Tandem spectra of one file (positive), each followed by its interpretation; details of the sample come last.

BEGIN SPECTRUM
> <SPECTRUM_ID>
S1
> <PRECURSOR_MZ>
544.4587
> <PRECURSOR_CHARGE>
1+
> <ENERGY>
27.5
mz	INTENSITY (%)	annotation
57.071	29	C4H9+
71.086	22	C5H11+
81.071	20	C6H9+
85.102	16	C6H13+
95.086	24	C7H11+
127.112	25	C8H15O+
155.143	30	C10H19O+
173.154	11	C10H21O2+
355.285	100	C21H39O4+
383.316	41	C23H43O4+
END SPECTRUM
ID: Ion C31H62NO6+, likely [M+NH4]+ of C31H58O6; structure open. Likely class: Glycerolipids. Observed at 601 s.

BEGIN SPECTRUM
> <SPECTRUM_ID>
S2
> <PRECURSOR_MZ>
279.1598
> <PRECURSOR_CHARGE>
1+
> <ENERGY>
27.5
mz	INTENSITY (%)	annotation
57.071	20	C4H9+
71.086	8	C5H11+
80.949	28
81.071	10	C6H9+
95.086	9	C7H11+
107.086	7	C8H11+
121.102	7
149.024	100	C8H5O3+
191.071	15	C11H11O3+ (C5H12O lost)
209.081	23	C11H13O4+ (C5H10 lost)
END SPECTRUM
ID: Ion C16H23O4+, likely [M+H]+ of C16H22O4; structure open. Likely class: Benzene and substituted derivatives. Observed at 602 s.
Candidates for C16H22O4 [M+H]+, with the chance of each: 0.06 2-O-pentan-2-yl 1-O-propyl benzene-1,2-dicarboxylate, CCCOC(=O)c1ccccc1C(=O)OC(C)CCC; 0.04 Dibutyl phthalate, CCCCOC(=O)c1ccccc1C(=O)OCCCC; 0.03 Diisobutyl phthalate, CC(C)COC(=O)c1ccccc1C(=O)OCC(C)C; 0.87 not listed

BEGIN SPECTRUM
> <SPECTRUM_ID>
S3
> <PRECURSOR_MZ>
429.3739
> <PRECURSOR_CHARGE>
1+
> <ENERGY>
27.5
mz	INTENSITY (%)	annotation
57.071	14	C4H9+
80.949	12
83.086	11	C6H11+
96.965	15
129.055	17
163.112	20	C11H15O+
165.091	100	C10H13O2+
177.091	13	C11H13O2+
371.163	24
429.373	17	C29H49O2+ precursor
END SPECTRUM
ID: Composition C29H49O2+; not identified further. Observed at 602 s.

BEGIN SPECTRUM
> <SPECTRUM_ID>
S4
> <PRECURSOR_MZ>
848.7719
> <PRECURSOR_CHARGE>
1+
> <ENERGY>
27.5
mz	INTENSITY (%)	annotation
69.071	29	C5H9+
81.071	44	C6H9+
83.086	40	C6H11+
95.086	66	C7H11+
97.102	30	C7H13+
109.102	42	C8H13+
135.117	30
549.489	100	C35H65O4+
575.505	70	C37H67O4+
577.520	52	C37H69O4+
END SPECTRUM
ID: Lipid: TG 50:2 (C53H98O6, [M+NH4]+). Only the total of carbons and double bonds is known. Observed at 602 s.

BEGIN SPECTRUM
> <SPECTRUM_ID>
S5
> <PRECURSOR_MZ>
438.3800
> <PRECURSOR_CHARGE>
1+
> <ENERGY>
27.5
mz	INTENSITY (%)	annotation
57.071	18	C4H9+
71.086	19	C5H11+
80.949	46
89.060	99
90.977	36
107.967	37
133.086	100
149.117	19
216.923	23
239.149	48	C10H23O6+
END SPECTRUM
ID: Ion C23H52NO6+, likely [M+NH4]+ of C23H48O6; structure open. Likely class: Organooxygen compounds. Observed at 602 s.
Candidates for C23H48O6 [M+NH4]+, with the chance of each: 0.30 2-[2-[2-[2-(2-tridecoxyethoxy)ethoxy]ethoxy]ethoxy]ethanol, CCCCCCCCCCCCCOCCOCCOCCOCCOCCO; 0.07 CCCCCCCCCCCC(C)OCCOCCOCCOCCOCCO (in silico); 0.63 not listed

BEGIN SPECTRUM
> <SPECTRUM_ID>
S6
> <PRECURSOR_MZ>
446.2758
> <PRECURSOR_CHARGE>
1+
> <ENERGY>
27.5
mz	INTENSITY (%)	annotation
83.086	57	C6H11+
111.045	40	C6H7O2+
129.055	100	C6H9O3+
147.065	86	C6H11O4+
171.102	24	C9H15O3+
183.102	37	C10H15O3+
201.113	57	C10H17O4+
211.133	79	C12H19O3+
229.144	64	C12H21O4+
429.250	21	C22H37O8+ (NH3 lost)
END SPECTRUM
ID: Ion C22H40NO8+, likely [M+NH4]+ of C22H36O8; structure open. Observed at 604 s.
Candidates for C22H36O8 [M+NH4]+, with the chance of each: 0.09 O=C1CCCCC(=O)OCCCCOC(=O)CCCCC(=O)OCCCCCCO1 (in silico); 0.04 CC1(C)COC(=O)CCCCC(=O)OCC(C)(C)COC(=O)CCCCC(=O)OC1; 0.03 O=C1CCCCCCC(=O)OCCCCOC(=O)CCCCC(=O)OCCCCO1 (in silico); 0.84 not listed

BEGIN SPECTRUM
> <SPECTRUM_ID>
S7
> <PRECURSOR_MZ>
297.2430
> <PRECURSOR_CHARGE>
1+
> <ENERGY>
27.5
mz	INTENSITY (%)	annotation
57.071	48	C4H9+
67.055	45	C5H7+
71.086	53	C5H11+
81.071	88	C6H9+
95.086	100	C7H11+
109.102	53	C8H13+
121.102	69
123.117	44
135.117	45
279.232	58	C18H31O2+ (H2O lost)
END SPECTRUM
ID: Composition C18H33O3+; not identified further. Observed at 605 s.

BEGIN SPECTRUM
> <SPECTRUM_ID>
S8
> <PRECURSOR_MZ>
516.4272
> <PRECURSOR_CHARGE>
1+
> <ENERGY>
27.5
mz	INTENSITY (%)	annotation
57.071	51	C4H9+
71.086	13	C5H11+
81.071	12	C6H9+
95.086	10	C7H11+
109.102	12	C8H13+
127.112	58	C8H15O+
145.123	23	C8H17O2+
155.143	27	C10H19O+
327.254	58	C19H35O4+
355.285	100	C21H39O4+
END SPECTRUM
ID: Ion C29H58NO6+, likely [M+NH4]+ of C29H54O6; structure open. Likely class: Glycerolipids. Observed at 606 s.

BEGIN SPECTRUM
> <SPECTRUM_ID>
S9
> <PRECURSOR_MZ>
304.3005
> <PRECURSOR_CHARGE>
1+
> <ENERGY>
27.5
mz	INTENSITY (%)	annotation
58.066	7	C3H8N+
82.946	1
90.977	1
91.055	27	C7H7+
96.965	2
182.118	11
212.238	23	C14H30N+ (C7H8 lost)
304.300	100	C21H38N+ precursor
END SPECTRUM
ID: [M]+ of C21H38N: Benzododecinium, CCCCCCCCCCCC[N+](C)(C)Cc1ccccc1, or an isomer much like it. Likely class: Benzene and substituted derivatives. Observed at 606 s.
Candidates for C21H38N [M]+, with the chance of each: 0.99 Benzododecinium, CCCCCCCCCCCC[N+](C)(C)Cc1ccccc1; 0.01 not listed

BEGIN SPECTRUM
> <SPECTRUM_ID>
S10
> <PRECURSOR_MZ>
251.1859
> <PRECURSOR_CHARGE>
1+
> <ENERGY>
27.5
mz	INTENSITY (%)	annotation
57.071	13	C4H9+
59.050	100	C3H7O+
89.060	49	C4H9O2+
95.086	12	C7H11+
98.985	69
101.097	46	C6H13O+
117.092	21	C6H13O2+
133.086	13	C6H13O3+
153.070	19
159.042	21
END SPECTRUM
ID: Ion C12H27O5+, likely [M+H]+ of C12H26O5; structure open. Observed at 606 s.

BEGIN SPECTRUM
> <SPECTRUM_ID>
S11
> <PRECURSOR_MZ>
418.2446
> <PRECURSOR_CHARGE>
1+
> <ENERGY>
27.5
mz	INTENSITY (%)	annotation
55.055	6	C4H7+
96.965	15
111.045	14	C6H7O2+
129.055	45	C6H9O3+
147.065	30	C6H11O4+
171.102	9	C9H15O3+
183.102	30	C10H15O3+
201.113	100	C10H17O4+
255.159	8
401.218	9	C20H33O8+ (NH3 lost)
END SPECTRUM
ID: Composition C20H36NO8+; not identified further. Observed at 606 s.

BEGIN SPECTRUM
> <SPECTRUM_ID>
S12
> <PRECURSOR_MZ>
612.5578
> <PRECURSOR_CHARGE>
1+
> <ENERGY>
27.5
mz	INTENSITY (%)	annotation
57.071	30	C4H9+
69.071	27	C5H9+
81.071	32	C6H9+
83.086	35	C6H11+
95.086	39	C7H11+
96.963	30
109.102	30	C8H13+
313.274	100	C19H37O3+
339.290	84	C21H39O3+
577.521	79	C37H69O4+ (H2O + NH3 lost)
END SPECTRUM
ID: Level 3: DG 16:0_18:1 | C37H70O5 | [M+NH4]+. Observed at 607 s.

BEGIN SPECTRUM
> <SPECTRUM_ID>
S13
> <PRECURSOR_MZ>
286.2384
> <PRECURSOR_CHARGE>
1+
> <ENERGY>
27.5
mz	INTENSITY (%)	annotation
65.910	38
81.071	32	C6H9+
95.086	35	C7H11+
121.102	23
141.128	28	C9H17O+
155.143	24	C10H19O+
223.206	25	C15H27O+ (CH5NO2 lost)
226.180	32	C13H24NO2+ (C3H8O lost)
251.201	100	C16H27O2+ (H2O + NH3 lost)
269.212	30	C16H29O3+ (NH3 lost)
END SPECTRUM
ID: Composition C16H32NO3+; not identified further. Observed at 607 s.

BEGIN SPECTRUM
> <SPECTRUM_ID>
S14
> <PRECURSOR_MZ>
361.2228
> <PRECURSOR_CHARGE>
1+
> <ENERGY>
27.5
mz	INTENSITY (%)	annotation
129.019	100	C5H5O4+
157.013	8	C6H5O5+
185.081	51	C9H13O4+
245.139	6
END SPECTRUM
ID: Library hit: Tributyl citrate; C18H32O7; [M+H]+; CCCCOC(=O)CC(O)(CC(=O)OCCCC)C(=O)OCCCC. Class: Carboxylic acids and derivatives. Observed at 609 s.

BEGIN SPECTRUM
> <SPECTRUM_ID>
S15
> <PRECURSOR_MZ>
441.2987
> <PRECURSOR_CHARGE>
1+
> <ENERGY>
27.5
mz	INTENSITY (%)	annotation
57.071	10	C4H9+
71.086	8	C5H11+
81.071	10	C6H9+
83.086	16	C6H11+
90.977	15
95.086	9	C7H11+
96.963	10
101.060	8	C5H9O2+
315.158	15	C17H24NaO4+
441.299	100	C26H42NaO4+ precursor
END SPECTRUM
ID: Composition C26H42NaO4+; not identified further. Another ion of the same compound would help confirm this. Observed at 611 s.

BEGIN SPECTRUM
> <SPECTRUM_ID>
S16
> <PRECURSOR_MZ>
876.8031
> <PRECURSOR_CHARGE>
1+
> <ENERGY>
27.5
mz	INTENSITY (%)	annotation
69.071	19	C5H9+
71.086	17	C5H11+
81.071	27	C6H9+
83.086	27	C6H11+
95.086	34	C7H11+
97.102	20	C7H13+
109.102	24	C8H13+
265.253	21	C18H33O+
577.520	100	C37H69O4+
603.536	52	C39H71O4+
END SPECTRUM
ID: triacylglycerol; TG 52:2; C55H102O6; [M+NH4]+. Sum composition; the individual chains are not resolved. Observed at 611 s.

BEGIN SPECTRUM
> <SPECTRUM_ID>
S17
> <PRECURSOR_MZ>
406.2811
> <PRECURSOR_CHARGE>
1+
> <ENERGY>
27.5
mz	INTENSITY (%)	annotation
80.948	11
96.962	10
96.965	35
129.018	52	C5H5O4+
135.003	13
164.921	21
185.081	100	C9H13O4+
212.119	25
245.139	17	C12H21O5+
259.154	12
END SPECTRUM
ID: Ion C20H40NO7+, likely [M+NH4]+ of C20H36O7; structure open. Likely class: Carboxylic acids and derivatives. Observed at 611 s.
Candidates for C20H36O7 [M+NH4]+, with the chance of each: 0.20 CCCCCCOC(=O)C(O)(CC(=O)OCCCC)CC(=O)OCCCC; 0.12 CCCCCCOC(=O)CC(O)(CC(=O)OCCCC)C(=O)OCCCC (in silico); 0.68 not listed

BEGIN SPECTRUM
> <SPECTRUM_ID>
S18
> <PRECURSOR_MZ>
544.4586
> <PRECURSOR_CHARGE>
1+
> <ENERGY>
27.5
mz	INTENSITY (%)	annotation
57.071	31	C4H9+
66.049	15
71.086	27	C5H11+
81.071	17	C6H9+
85.102	16	C6H13+
95.086	23	C7H11+
127.112	30	C8H15O+
155.143	39	C10H19O+
355.285	100	C21H39O4+
383.316	46	C23H43O4+
END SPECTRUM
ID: Ion C31H62NO6+, likely [M+NH4]+ of C31H58O6; structure open. Likely class: Glycerolipids. Observed at 611 s.

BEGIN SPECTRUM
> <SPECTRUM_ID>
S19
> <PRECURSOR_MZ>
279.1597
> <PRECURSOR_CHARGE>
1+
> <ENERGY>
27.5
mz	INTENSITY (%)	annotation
57.071	20	C4H9+
80.949	30
81.071	9	C6H9+
87.045	8	C4H7O2+
93.071	8	C7H9+
95.086	13	C7H11+
121.102	9
149.024	100	C8H5O3+
191.071	16	C11H11O3+ (C5H12O lost)
209.081	21	C11H13O4+ (C5H10 lost)
END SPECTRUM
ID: Ion C16H23O4+, likely [M+H]+ of C16H22O4; structure open. Likely class: Benzene and substituted derivatives. Observed at 612 s.
Candidates for C16H22O4 [M+H]+, with the chance of each: 0.06 2-O-pentan-2-yl 1-O-propyl benzene-1,2-dicarboxylate, CCCOC(=O)c1ccccc1C(=O)OC(C)CCC; 0.04 Dibutyl phthalate, CCCCOC(=O)c1ccccc1C(=O)OCCCC; 0.03 Diisobutyl phthalate, CC(C)COC(=O)c1ccccc1C(=O)OCC(C)C; 0.87 not listed

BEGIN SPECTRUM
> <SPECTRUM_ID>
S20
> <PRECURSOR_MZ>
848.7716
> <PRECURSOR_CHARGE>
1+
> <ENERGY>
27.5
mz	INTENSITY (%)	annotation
71.086	23	C5H11+
81.071	41	C6H9+
83.086	29	C6H11+
95.086	45	C7H11+
97.102	31	C7H13+
109.102	32	C8H13+
135.117	27
549.489	100	C35H65O4+
575.504	68	C37H67O4+
577.520	40	C37H69O4+
END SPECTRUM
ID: [M+NH4]+ of TG 50:2, C53H98O6 (rule-based lipid annotation). Observed at 612 s.

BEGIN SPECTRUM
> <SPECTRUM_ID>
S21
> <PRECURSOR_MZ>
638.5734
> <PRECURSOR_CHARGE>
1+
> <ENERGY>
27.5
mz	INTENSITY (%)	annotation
65.887	17
65.889	16
81.071	18	C6H9+
83.086	15	C6H11+
95.086	21	C7H11+
109.102	17	C8H13+
339.290	100	C21H39O3+
526.187	18
582.247	37
603.536	40	C39H71O4+ (H2O + NH3 lost)
END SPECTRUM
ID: Fragments are those of a diacylglycerol. Mass fits DG 18:1_18:1, C39H72O5, as [M+NH4]+. Double-bond positions are not determined. Observed at 613 s.

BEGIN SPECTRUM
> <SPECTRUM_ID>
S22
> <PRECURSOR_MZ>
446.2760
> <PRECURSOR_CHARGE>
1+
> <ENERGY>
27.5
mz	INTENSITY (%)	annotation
83.086	41	C6H11+
111.045	49	C6H7O2+
129.055	100	C6H9O3+
147.065	58	C6H11O4+
171.102	20	C9H15O3+
183.102	32	C10H15O3+
201.112	58	C10H17O4+
211.133	68	C12H19O3+
229.144	65	C12H21O4+
271.191	18
END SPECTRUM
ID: Ion C22H40NO8+, likely [M+NH4]+ of C22H36O8; structure open. Observed at 614 s.
Candidates for C22H36O8 [M+NH4]+, with the chance of each: 0.09 O=C1CCCCC(=O)OCCCCOC(=O)CCCCC(=O)OCCCCCCO1 (in silico); 0.04 CC1(C)COC(=O)CCCCC(=O)OCC(C)(C)COC(=O)CCCCC(=O)OC1; 0.03 O=C1CCCCCCC(=O)OCCCCOC(=O)CCCCC(=O)OCCCCO1 (in silico); 0.84 not listed

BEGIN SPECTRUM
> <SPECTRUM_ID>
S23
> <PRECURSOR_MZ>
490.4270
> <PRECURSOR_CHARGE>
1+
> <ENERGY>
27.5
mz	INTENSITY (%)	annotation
57.071	5	C4H9+
71.086	4	C5H11+
83.086	5	C6H11+
97.102	6	C7H13+
111.117	6	C8H15+
149.096	5	C10H13O+
165.091	9	C10H13O2+
207.102	100	C12H15O3+
431.390	5	C29H51O2+ (C2H5NO lost)
END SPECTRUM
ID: Neutral formula C31H52O3 ([M+NH4]+); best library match alpha-TOCHOPHERYL ACETATE, SMILES CC(C)CCCC(C)CCCC(C)CCCC1(C)CCc2c(C)c(OC(C)=O)c(C)c(C)c2O1. The spectrum does not place double bonds or branches. Belongs to Lipids and lipid-like molecules > Prenol lipids. Observed at 615 s.

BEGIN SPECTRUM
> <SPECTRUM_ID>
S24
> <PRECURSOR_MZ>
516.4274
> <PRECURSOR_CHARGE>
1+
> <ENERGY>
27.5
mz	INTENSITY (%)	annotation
57.071	59	C4H9+
71.086	16	C5H11+
81.071	14	C6H9+
95.086	16	C7H11+
109.102	14	C8H13+
127.112	64	C8H15O+
145.123	24	C8H17O2+
155.143	24	C10H19O+
327.253	56	C19H35O4+
355.285	100	C21H39O4+
END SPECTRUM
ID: Ion C29H58NO6+, likely [M+NH4]+ of C29H54O6; structure open. Likely class: Glycerolipids. Observed at 616 s.

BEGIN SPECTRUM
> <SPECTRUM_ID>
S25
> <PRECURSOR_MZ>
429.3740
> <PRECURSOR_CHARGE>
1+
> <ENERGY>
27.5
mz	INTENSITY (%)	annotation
57.071	11	C4H9+
71.086	13	C5H11+
83.086	10	C6H11+
129.055	10
163.112	18	C11H15O+
165.091	100	C10H13O2+
191.107	13	C12H15O2+
205.123	12	C13H17O2+
371.163	22
429.374	20	C29H49O2+ precursor
END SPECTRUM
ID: Composition C29H49O2+; not identified further. Likely class: Prenol lipids. Observed at 617 s.
Candidates, with the chance of each: 0.12 Cc1c(C)c2c(c(C)c1O)C=CC(C)(CCCC(C)CCCC(C)CCCC(C)C)O2 as [M+H]+; 0.09 Tocopherylquinone, CC1=C(C)C(=O)C(CCC(C)(O)CCCC(C)CCCC(C)CCCC(C)C)=C(C)C1=O as [M+H-H2O]+; 0.04 Cc1c(C)c2c(c(C)c1O)CCC(C)(CCCC(C)CCCC(C)CCCC(C)(C)O)O2 as [M+H-H2O]+; 0.03 13-hydroxy-alpha-tocopherol, Cc1c(C)c2c(c(C)c1O)CCC(C)(CCCC(C)CCCC(C)CCCC(C)CO)O2 as [M+H-H2O]+; 0.72 not listed

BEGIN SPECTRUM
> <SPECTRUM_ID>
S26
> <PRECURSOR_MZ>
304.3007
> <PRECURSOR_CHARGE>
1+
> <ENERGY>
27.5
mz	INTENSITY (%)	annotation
58.066	9	C3H8N+
82.946	2
90.977	1
91.055	26	C7H7+
96.964	1
111.117	1	C8H15+
182.118	11
212.238	23	C14H30N+ (C7H8 lost)
304.300	100	C21H38N+ precursor
END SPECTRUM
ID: [M]+ of C21H38N: Benzododecinium, CCCCCCCCCCCC[N+](C)(C)Cc1ccccc1, or an isomer much like it. Likely class: Benzene and substituted derivatives. Observed at 617 s.
Candidates for C21H38N [M]+, with the chance of each: 0.99 Benzododecinium, CCCCCCCCCCCC[N+](C)(C)Cc1ccccc1; 0.01 not listed

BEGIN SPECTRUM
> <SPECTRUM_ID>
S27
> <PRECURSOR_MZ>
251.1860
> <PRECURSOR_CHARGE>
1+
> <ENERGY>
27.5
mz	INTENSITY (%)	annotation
57.071	15	C4H9+
59.050	100	C3H7O+
89.060	60	C4H9O2+
95.050	16	C6H7O+
98.985	73
101.097	46	C6H13O+
117.091	19	C6H13O2+
153.070	23
159.042	19
233.037	17
END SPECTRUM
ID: Ion C12H27O5+, likely [M+H]+ of C12H26O5; structure open. Observed at 617 s.

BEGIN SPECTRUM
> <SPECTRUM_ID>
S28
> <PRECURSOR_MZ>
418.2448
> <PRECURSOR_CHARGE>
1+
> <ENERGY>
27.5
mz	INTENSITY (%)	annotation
80.949	6
96.964	5
111.045	11	C6H7O2+
129.055	43	C6H9O3+
147.065	30	C6H11O4+
171.102	8	C9H15O3+
183.102	28	C10H15O3+
201.113	100	C10H17O4+
255.160	6	C14H23O4+
401.218	6	C20H33O8+ (NH3 lost)
END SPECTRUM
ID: Composition C20H36NO8+; not identified further. Observed at 617 s.

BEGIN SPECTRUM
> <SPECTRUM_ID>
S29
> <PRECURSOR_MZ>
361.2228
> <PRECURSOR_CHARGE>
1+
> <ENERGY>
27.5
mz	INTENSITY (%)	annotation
129.019	100	C5H5O4+
157.014	7	C6H5O5+
185.081	47	C9H13O4+
245.139	7
END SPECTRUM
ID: [M+H]+, C18H32O7, C(C(=O)OCCCC)C(O)(CC(=O)OCCCC)C(=O)OCCCC, Tributyl citrate [level 2]. Class: Organic acids and derivatives / Carboxylic acids and derivatives. Observed at 619 s.

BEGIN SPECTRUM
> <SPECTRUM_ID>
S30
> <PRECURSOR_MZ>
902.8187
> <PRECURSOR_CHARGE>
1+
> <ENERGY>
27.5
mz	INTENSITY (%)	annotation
69.071	13	C5H9+
81.071	21	C6H9+
83.086	22	C6H11+
95.086	28	C7H11+
97.102	16	C7H13+
109.102	18	C8H13+
121.102	16
135.117	18
265.253	20	C18H33O+
603.536	100	C39H71O4+
END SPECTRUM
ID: Lipid: TG 54:3 (C57H104O6, [M+NH4]+). Observed at 621 s.

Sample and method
Organism: Homo sapiens
MS platform: Thermo Q Exactive Orbitrap
Clinical group: healthy
Material: adipose tissue
Extract: hexane phase (neutral lipids)
Sample metadata: chromatography: Reversed phase; Thermo Accucore C18 (150 x 2.1mm,2.6um); sample source: Abdominal WAT; extraction phase: HEX
Title: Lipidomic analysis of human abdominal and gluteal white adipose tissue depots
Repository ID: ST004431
